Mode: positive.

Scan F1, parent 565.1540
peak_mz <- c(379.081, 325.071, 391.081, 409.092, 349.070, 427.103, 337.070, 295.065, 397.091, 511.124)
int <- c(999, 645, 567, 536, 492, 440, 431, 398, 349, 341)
ann <- c(NA, "C18H13O6+", NA, NA, NA, "C22H19O9+", "C19H13O6+", "C10H15O10+", "C21H17O8+", "C26H23O11+ (loss of 3 H2O)")
Interpretation: Formula C26H28O14, ion [M+H]+. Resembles Isoschaftoside (O=c1cc(-c2ccc(O)cc2)oc2c(C3OC(CO)C(O)C(O)C3O)c(O)c(C3OCC(O)C(O)C3O)c(O)c12) but not peak for peak; possibly an isomer. Observed at 2.2 min.

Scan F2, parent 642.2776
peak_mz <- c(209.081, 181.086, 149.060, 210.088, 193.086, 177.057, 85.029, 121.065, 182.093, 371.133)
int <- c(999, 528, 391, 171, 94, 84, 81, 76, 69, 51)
ann <- c("C11H13O4+", "C10H13O3+", "C9H9O2+", "C11H14O4+•", "C11H13O3+", NA, "C4H5O2+", "C8H9O+", NA, "C17H23O9+")
Interpretation: C30H44NO14+; most likely C30H40O14 as [M+NH4]+. No structure assigned. Observed at 2.2 min.

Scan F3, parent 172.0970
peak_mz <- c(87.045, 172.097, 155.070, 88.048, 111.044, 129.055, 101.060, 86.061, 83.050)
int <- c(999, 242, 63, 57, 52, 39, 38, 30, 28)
ann <- c("C4H7O2+ (loss of C4H7NO)", "C8H14NO3+ precursor", "C8H11O3+ (loss of NH3)", NA, "C6H7O2+ (loss of C2H7NO)", NA, NA, NA, NA)
Interpretation: Composition C8H14NO3+; not identified further. Observed at 2.2 min.

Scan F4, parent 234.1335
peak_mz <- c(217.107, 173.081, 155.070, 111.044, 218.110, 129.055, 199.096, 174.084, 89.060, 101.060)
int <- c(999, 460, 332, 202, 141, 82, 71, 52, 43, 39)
ann <- c("C10H17O5+ (loss of NH3)", "C8H13O4+ (loss of C2H7NO)", "C8H11O3+ (loss of C2H9NO2)", "C6H7O2+", NA, "C6H9O3+", "C10H15O4+ (loss of H2O + NH3)", NA, "C4H9O2+", NA)
Interpretation: Composition C10H20NO5+; not identified further. Observed at 2.3 min.

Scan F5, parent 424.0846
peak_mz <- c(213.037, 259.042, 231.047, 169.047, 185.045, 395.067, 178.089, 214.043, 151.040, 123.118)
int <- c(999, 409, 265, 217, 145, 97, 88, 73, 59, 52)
ann <- c("C7H10NaO6+", "C8H12NaO8+", "C7H12NaO7+", "C6H10NaO4+", "C8H9O5+", NA, NA, NA, "C8H7O3+", NA)
Interpretation: C16H19NNaO11+; most likely C16H19NO11 as [M+Na]+. No structure assigned. Another ion of the same compound would help confirm this. Observed at 2.3 min.

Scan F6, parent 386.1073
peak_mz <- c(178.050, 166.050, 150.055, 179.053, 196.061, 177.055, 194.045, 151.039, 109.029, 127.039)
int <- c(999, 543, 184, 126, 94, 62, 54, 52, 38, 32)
ann <- c("C9H8NO3+", "C8H8NO3+", "C8H8NO2+", NA, "C9H10NO4+", "C10H9O3+", "C9H8NO4+", "C8H7O3+", NA, NA)
Interpretation: C16H20NO10+; most likely C16H19NO10 as [M+H]+. No structure assigned. Observed at 2.3 min.

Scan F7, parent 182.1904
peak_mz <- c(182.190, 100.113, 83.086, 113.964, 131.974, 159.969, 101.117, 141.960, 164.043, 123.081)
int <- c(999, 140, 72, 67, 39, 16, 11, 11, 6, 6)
ann <- c("C12H24N+ precursor", "C6H14N+ (loss of C6H10)", "C6H11+ (loss of C6H13N)", NA, NA, NA, NA, NA, NA, NA)
Interpretation: Composition C12H24N+; not identified further. Observed at 2.4 min.

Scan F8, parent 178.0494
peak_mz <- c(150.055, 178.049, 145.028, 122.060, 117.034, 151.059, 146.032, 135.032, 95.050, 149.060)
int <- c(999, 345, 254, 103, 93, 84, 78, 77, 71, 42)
ann <- c("C8H8NO2+ (loss of CO)", "C9H8NO3+ precursor", NA, "C7H8NO+ (loss of C2O2)", "C8H5O+ (loss of CH3NO2)", NA, NA, NA, "C6H7O+ (loss of C3HNO2)", NA)
Interpretation: Composition C9H8NO3+; not identified further. Observed at 2.4 min.

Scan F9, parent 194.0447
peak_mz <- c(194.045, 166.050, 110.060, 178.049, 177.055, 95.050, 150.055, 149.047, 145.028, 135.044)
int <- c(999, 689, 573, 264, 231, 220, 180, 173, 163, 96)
ann <- c("C9H8NO4+ precursor", "C8H8NO3+ (loss of CO)", "C6H8NO+ (loss of C3O3)", NA, NA, "C6H7O+ (loss of C3HNO3)", "C8H8NO2+ (loss of CO2)", "C8H7NO2+•", NA, "C8H7O2+ (loss of CHNO2)")
Interpretation: Composition C9H8NO4+; not identified further. Observed at 2.5 min.

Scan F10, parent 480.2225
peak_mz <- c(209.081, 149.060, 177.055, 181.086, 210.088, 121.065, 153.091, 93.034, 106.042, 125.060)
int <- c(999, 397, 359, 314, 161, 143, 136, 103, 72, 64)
ann <- c("C11H13O4+", "C9H9O2+", "C10H9O3+", "C10H13O3+", "C11H14O4+•", "C8H9O+", "C9H13O2+", "C6H5O+", NA, "C7H9O2+")
Interpretation: C24H34NO9+; most likely C24H30O9 as [M+NH4]+. No structure assigned. Observed at 2.5 min.

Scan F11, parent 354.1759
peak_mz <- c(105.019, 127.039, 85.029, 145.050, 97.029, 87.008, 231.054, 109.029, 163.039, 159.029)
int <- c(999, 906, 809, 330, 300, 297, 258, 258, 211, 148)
ann <- c("C3H5O4+", "C6H7O3+", "C4H5O2+", "C6H9O4+", "C5H5O2+", "C3H3O3+", NA, "C6H5O2+", "C9H7O3+", "C6H7O5+")
Interpretation: C14H28NO9+; most likely C14H24O9 as [M+NH4]+. No structure assigned. Class: Fatty Acyls. Observed at 2.6 min.
Structure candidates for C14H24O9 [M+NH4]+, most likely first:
CC(C)CCOC1OC(COC(=O)CC(=O)O)C(O)C(O)C1O (in silico), p=0.07
CCCCCOC1OC(COC(=O)CC(=O)O)C(O)C(O)C1O (in silico), p=0.05
other, p=0.88

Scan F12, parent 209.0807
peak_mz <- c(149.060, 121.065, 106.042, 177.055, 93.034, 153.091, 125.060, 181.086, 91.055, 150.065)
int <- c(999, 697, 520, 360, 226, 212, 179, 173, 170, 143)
ann <- c("C9H9O2+ (loss of C2H4O2)", "C8H9O+ (loss of C3H4O3)", "C7H6O+•", "C10H9O3+ (loss of CH4O)", "C6H5O+", "C9H13O2+ (loss of C2O2)", "C7H9O2+ (loss of C4H4O2)", "C10H13O3+ (loss of CO)", "C7H7+", NA)
Interpretation: Composition C11H13O4+; not identified further. Observed at 2.6 min.

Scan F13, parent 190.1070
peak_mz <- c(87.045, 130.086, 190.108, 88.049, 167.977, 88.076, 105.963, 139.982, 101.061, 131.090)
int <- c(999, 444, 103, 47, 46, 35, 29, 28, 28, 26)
ann <- c("C4H7O2+", "C6H12NO2+ (loss of C2H4O2)", "C8H16NO4+ precursor", NA, NA, NA, NA, NA, NA, NA)
Interpretation: Composition C8H16NO4+; not identified further. Observed at 2.6 min.

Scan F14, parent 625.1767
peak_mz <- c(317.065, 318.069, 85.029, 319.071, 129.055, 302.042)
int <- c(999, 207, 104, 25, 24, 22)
ann <- c("C16H13O7+", NA, "C4H5O2+", NA, "C6H9O3+", NA)
Interpretation: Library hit: isorhamnetin-3-O-rutinoside; C28H32O16; [M+H]+; OC1C(COC2OC(C)C(O)C(O)C2O)OC(Oc2c(-c3ccc(O)c(OC)c3)oc3cc(O)cc(O)c3c2=O)C(O)C1O. Alternative with the same formula: Isorhamnetin 3-O-neohesperidoside (COc1cc(-c2oc3cc(O)cc(O)c3c(=O)c2OC2OC(CO)C(O)C(O)C2OC2OC(C)C(O)C(O)C2O)ccc1O). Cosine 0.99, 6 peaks. Observed at 2.7 min.

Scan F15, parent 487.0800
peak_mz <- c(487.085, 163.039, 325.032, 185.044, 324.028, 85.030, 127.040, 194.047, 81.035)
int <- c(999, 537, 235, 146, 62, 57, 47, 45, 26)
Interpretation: Not annotated. Observed at 2.7 min.

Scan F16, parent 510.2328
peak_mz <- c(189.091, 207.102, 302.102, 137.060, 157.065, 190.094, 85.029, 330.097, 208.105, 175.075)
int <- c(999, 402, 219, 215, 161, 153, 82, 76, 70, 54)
ann <- c("C12H13O2+", "C12H15O3+", "C16H16NO5+", "C8H9O2+", "C11H9O+", NA, "C4H5O2+", NA, NA, "C11H11O2+")
Interpretation: Composition C25H36NO10+; not identified further. Observed at 2.7 min.

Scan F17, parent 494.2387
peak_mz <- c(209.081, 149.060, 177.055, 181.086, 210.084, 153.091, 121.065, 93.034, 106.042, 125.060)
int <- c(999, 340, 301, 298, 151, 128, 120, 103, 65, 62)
ann <- c("C11H13O4+", "C9H9O2+", "C10H9O3+", "C10H13O3+", NA, "C9H13O2+", "C8H9O+", "C6H5O+", NA, "C7H9O2+")
Interpretation: C25H36NO9+; most likely C25H32O9 as [M+NH4]+. No structure assigned. Observed at 2.8 min.
Structure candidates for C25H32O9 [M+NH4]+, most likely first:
COc1cc(C(OC(C)=O)C(C)Oc2c(OC)cc(C=CCO)cc2OC)cc(OC)c1OC, p=0.12
other, p=0.88

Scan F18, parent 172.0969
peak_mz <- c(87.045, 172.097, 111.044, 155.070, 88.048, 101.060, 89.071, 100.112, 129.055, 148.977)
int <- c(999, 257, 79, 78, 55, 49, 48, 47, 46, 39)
ann <- c("C4H7O2+ (loss of C4H7NO)", "C8H14NO3+ precursor", "C6H7O2+ (loss of C2H7NO)", "C8H11O3+ (loss of NH3)", NA, "C5H9O2+ (loss of C3H5NO)", NA, "C6H14N+ (loss of C2O3)", "C6H9O3+ (loss of C2H5N)", NA)
Interpretation: Composition C8H14NO3+; not identified further. Observed at 2.8 min.

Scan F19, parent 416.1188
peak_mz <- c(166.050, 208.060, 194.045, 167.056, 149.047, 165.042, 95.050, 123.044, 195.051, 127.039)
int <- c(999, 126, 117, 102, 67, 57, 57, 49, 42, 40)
ann <- c("C8H8NO3+", "C10H10NO4+", "C9H8NO4+", NA, NA, NA, "C6H7O+", "C7H7O2+", "C6H11O7+", NA)
Interpretation: Composition C17H22NO11+; not identified further. Observed at 2.9 min.

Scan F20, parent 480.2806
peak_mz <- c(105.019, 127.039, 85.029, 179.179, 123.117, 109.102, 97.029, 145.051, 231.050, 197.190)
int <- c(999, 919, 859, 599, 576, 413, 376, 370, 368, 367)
ann <- c("C3H5O4+", "C6H7O3+", "C4H5O2+", "C13H23+", "C9H15+", "C8H13+", "C5H5O2+", NA, "C9H11O7+", "C13H25O+")
Interpretation: C22H42NO10+; most likely C22H38O10 as [M+NH4]+. No structure assigned. Observed at 2.9 min.

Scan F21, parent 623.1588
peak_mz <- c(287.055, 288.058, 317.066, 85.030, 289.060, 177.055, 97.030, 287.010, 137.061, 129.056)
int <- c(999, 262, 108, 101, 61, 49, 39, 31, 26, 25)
ann <- c("C15H11O6+", NA, "C16H13O7+", NA, NA, "C10H9O3+", NA, NA, NA, NA)
Interpretation: Composition C28H31O16+; not identified further. Observed at 3.0 min.

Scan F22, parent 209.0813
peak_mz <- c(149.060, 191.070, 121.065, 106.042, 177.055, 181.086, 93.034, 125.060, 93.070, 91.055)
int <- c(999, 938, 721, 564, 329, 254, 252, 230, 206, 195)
ann <- c("C9H9O2+ (loss of C2H4O2)", "C11H11O3+ (loss of H2O)", "C8H9O+ (loss of C3H4O3)", "C7H6O+•", "C10H9O3+ (loss of CH4O)", "C10H13O3+ (loss of CO)", "C6H5O+", "C7H9O2+ (loss of C4H4O2)", "C7H9+", "C7H7+")
Interpretation: Composition C11H13O4+; not identified further. Observed at 3.1 min.

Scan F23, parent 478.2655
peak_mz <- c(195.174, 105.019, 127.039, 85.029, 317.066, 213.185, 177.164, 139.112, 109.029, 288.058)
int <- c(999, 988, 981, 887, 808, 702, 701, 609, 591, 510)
ann <- c("C13H23O+", "C3H5O4+", "C6H7O3+", "C4H5O2+", NA, "C13H25O2+", "C13H21+", "C9H15O+", "C6H5O2+", NA)
Interpretation: C22H40NO10+; most likely C22H36O10 as [M+NH4]+. No structure assigned. Observed at 3.1 min.

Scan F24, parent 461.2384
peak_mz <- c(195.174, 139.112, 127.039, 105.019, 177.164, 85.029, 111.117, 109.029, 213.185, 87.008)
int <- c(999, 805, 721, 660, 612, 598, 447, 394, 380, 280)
ann <- c("C13H23O+", "C9H15O+", "C6H7O3+", "C3H5O4+", "C13H21+", "C4H5O2+", "C8H15+", "C6H5O2+", "C13H25O2+", "C3H3O3+")
Interpretation: C22H37O10+; most likely C22H36O10 as [M+H]+. No structure assigned. Observed at 3.1 min.
Structure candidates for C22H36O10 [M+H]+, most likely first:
CC(CCC1C(C)CC(=O)CC1(C)C)OC1OC(COC(=O)CC(=O)O)C(O)C(O)C1O (in silico), p=0.10
other, p=0.90

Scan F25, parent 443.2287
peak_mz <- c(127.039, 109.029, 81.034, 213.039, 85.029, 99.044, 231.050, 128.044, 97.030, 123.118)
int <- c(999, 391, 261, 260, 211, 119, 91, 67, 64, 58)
ann <- c("C6H7O3+", "C6H5O2+", "C5H5O+", "C9H9O6+", "C4H5O2+", "C5H7O2+", "C9H11O7+", NA, NA, NA)
Interpretation: Composition C22H35O9+; not identified further. Observed at 3.1 min.

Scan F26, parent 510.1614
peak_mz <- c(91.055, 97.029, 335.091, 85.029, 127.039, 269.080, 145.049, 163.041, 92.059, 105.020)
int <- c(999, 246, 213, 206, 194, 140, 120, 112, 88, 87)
ann <- c("C7H7+", "C5H5O2+", "C20H15O5+", "C4H5O2+", "C6H7O3+", "C16H13O4+", "C6H9O4+", NA, NA, NA)
Interpretation: C23H28NO12+; most likely C23H24O12 as [M+NH4]+. No structure assigned. Class: Organooxygen compounds. Observed at 3.2 min.

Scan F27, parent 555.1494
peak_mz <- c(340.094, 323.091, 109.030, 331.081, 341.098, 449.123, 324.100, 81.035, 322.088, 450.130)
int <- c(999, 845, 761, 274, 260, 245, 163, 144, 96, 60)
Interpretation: Unknown. Observed at 3.3 min.

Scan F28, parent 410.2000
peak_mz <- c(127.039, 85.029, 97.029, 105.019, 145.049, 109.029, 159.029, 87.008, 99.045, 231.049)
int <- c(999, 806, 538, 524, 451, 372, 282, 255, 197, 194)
ann <- c("C6H7O3+", "C4H5O2+", "C5H5O2+", "C3H5O4+", "C6H9O4+", "C6H5O2+", "C6H7O5+", "C3H3O3+", "C5H7O2+", NA)
Interpretation: C17H32NO10+; most likely C17H28O10 as [M+NH4]+. No structure assigned. Observed at 3.4 min.
Structure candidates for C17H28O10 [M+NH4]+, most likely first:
CCCCCCCC(=O)OC1OC(COC(=O)CC(=O)O)C(O)C(O)C1O (in silico), p=0.19
other, p=0.81

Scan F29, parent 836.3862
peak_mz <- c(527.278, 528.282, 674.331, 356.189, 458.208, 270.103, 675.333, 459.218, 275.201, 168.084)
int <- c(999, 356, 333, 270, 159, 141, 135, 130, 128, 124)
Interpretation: No annotation. Observed at 3.5 min.

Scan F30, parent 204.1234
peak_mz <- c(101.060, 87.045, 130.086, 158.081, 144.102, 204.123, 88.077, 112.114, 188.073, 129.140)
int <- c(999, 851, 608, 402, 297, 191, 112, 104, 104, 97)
ann <- c("C5H9O2+", "C4H7O2+", "C6H12NO2+ (loss of C3H6O2)", "C7H12NO3+ (loss of C2H6O)", "C7H14NO2+ (loss of C2H4O2)", "C9H18NO4+ precursor", NA, NA, NA, NA)
Interpretation: Composition C9H18NO4+; not identified further. Observed at 3.5 min.

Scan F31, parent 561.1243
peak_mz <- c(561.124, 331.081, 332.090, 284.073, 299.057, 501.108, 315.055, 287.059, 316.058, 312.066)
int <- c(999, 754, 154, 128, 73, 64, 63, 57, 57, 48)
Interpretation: Unassigned. Observed at 3.6 min.

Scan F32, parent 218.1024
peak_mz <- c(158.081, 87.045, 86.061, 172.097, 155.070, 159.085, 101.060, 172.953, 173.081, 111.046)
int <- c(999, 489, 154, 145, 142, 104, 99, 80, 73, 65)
ann <- c("C7H12NO3+ (loss of C2H4O2)", "C4H7O2+", "C4H8NO+", "C8H14NO3+ (loss of CH2O2)", "C8H11O3+ (loss of CH5NO2)", NA, "C5H9O2+", NA, "C8H13O4+ (loss of CH3NO)", NA)
Interpretation: C9H16NO5+; most likely C9H15NO5 as [M+H]+. No structure assigned. Class: Carboxylic acids and derivatives. Observed at 3.6 min.
Structure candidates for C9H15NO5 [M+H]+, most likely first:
2-[2-acetyloxyethyl(formyl)amino]ethyl acetate, CC(=O)OCCN(C=O)CCOC(C)=O, p=0.11
other, p=0.89

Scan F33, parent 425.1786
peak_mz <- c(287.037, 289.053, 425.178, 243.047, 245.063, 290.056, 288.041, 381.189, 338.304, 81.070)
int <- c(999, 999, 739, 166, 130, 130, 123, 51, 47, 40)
ann <- c("C9H12NaO9+", "C9H14NaO9+", "C19H30NaO9+ precursor", "C8H12NaO7+", "C8H14NaO7+", NA, NA, "C18H30NaO7+ (loss of CO2)", NA, "C6H9+")
Interpretation: C19H30NaO9+; most likely C19H30O9 as [M+Na]+. No structure assigned. Observed at 3.6 min.
Structure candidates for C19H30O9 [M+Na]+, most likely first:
C=CC(C)(CCC=C(C)C)OC1OC(COC(=O)CC(=O)O)C(O)C(O)C1O, p=0.49
CC(C)=CCCC(C)=CCOC1OC(COC(=O)CC(=O)O)C(O)C(O)C1O, p=0.18
other, p=0.33

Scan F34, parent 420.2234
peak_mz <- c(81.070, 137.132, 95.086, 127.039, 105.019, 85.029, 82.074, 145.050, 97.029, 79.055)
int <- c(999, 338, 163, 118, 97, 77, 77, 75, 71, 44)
ann <- c("C6H9+", "C10H17+", "C7H11+", "C6H7O3+", "C3H5O4+", "C4H5O2+", NA, "C6H9O4+", "C5H5O2+", "C6H7+")
Interpretation: C19H34NO9+; most likely C19H30O9 as [M+NH4]+. No structure assigned. Observed at 3.6 min.
Structure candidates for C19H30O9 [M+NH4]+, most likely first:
C=CC(C)(CCC=C(C)C)OC1OC(COC(=O)CC(=O)O)C(O)C(O)C1O, p=0.44
CC(C)=CCCC(C)=CCOC1OC(COC(=O)CC(=O)O)C(O)C(O)C1O, p=0.33
other, p=0.23

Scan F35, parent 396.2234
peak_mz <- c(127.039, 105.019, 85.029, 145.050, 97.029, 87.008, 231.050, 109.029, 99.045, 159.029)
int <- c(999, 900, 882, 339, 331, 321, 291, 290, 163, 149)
ann <- c("C6H7O3+", "C3H5O4+", "C4H5O2+", "C6H9O4+", "C5H5O2+", "C3H3O3+", NA, "C6H5O2+", "C5H7O2+", "C6H7O5+")
Interpretation: C17H34NO9+; most likely C17H30O9 as [M+NH4]+. No structure assigned. Observed at 3.7 min.
Structure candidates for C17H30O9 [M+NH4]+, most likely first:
CCCCCCCCOC1OC(COC(=O)CC(=O)O)C(O)C(O)C1O (in silico), p=0.17
other, p=0.83

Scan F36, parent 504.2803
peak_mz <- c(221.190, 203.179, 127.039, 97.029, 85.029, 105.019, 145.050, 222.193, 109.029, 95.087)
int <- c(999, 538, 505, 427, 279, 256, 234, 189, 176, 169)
ann <- c("C15H25O+", "C15H23+", "C6H7O3+", "C5H5O2+", "C4H5O2+", "C3H5O4+", "C6H9O4+", NA, "C6H5O2+", NA)
Interpretation: C24H42NO10+; most likely C24H38O10 as [M+NH4]+. No structure assigned. Observed at 3.8 min.

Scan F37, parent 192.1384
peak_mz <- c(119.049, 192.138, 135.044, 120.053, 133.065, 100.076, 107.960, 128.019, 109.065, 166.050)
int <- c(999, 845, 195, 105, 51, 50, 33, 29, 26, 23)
ann <- c("C8H7O+ (loss of C4H11N)", "C12H18NO+ precursor", NA, NA, "C9H9O+ (loss of C3H9N)", "C5H10NO+ (loss of C7H8)", NA, NA, NA, NA)
Interpretation: Composition C12H18NO+; not identified further. Class: Benzene and substituted derivatives. Observed at 3.9 min.

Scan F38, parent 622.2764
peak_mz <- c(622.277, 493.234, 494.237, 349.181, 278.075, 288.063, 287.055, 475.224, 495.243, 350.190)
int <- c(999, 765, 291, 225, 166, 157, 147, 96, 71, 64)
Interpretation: No annotation. Observed at 3.9 min.

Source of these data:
Organism: Zea mays
MS platform: Q-Exactive
Study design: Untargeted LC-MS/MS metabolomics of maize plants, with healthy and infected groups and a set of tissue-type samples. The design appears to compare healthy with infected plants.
Method: Q-Exactive LC-MS/MS
Health: healthy
Project: 3D-Maize I
Accession: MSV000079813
